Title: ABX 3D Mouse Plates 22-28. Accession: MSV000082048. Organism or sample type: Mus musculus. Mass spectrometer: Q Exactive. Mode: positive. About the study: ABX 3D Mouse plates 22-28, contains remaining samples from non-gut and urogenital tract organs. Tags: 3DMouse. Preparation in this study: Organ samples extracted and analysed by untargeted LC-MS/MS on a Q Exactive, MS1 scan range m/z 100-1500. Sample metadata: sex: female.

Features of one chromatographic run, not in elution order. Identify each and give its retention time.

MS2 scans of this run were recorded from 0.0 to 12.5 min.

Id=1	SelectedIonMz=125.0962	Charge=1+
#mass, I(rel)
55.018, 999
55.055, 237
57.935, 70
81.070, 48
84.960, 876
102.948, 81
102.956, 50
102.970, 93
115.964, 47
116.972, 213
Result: Ion formula C8H13O+; adduct and structure open. Observed at 7.1 min.
Peak assignments: m/z 55.018 C3H3O+; m/z 55.055 C4H7+; m/z 81.070 C6H9+

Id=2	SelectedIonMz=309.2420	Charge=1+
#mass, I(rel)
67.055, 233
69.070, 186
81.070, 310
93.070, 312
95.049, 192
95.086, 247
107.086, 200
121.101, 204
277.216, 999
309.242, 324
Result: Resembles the [M+H]+ spectrum of FA 18:3;O (m/z 295.2268); the precursor differs by +CH2. So [M+H]+ of C19H32O3. Most simply one more CH2 (methylated form or homolog), position undetermined. The formula is firmer than the structure. Observed at 6.7 min.
Peak assignments: m/z 67.055 C5H7+; m/z 69.070 C5H9+; m/z 81.070 C6H9+; m/z 93.070 C7H9+; m/z 95.049 C6H7O+; m/z 95.086 C7H11+; m/z 107.086 C8H11+; m/z 121.101 C9H13+; m/z 277.216 C18H29O2+; m/z 309.242 C19H33O3+ precursor

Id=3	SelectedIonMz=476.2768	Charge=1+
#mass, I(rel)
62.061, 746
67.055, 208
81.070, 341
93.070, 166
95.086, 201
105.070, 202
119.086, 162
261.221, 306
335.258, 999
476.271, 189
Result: Ion formula C23H43NO7P+; adduct and structure open. Likely class: Glycerophospholipids. Observed at 5.0 min.
Peak assignments: m/z 62.061 C2H8NO+; m/z 67.055 C5H7+; m/z 81.070 C6H9+; m/z 93.070 C7H9+; m/z 95.086 C7H11+; m/z 105.070 C8H9+; m/z 119.086 C9H11+; m/z 261.221 C18H29O+; m/z 335.258 C21H35O3+

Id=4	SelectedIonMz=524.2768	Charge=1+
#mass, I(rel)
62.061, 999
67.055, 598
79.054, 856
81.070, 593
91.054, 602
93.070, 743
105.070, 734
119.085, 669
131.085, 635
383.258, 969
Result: Best formula C27H42NO7P as [M+H]+; not identified further. Observed at 5.0 min.
Peak assignments: m/z 62.061 C2H8NO+; m/z 67.055 C5H7+; m/z 79.054 C6H7+; m/z 81.070 C6H9+; m/z 91.054 C7H7+; m/z 93.070 C7H9+; m/z 105.070 C8H9+; m/z 119.085 C9H11+; m/z 131.085 C10H11+; m/z 383.258 C25H35O3+

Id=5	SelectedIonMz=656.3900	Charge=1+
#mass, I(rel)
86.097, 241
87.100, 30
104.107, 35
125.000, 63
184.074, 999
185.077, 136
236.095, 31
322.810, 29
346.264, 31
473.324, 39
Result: Ion formula C32H60NNaO9P+; adduct and structure open. Likely class: Glycerophospholipids. Another ion of the same compound would help confirm this. Observed at 6.7 min.
Peak assignments: m/z 86.097 C5H12N+
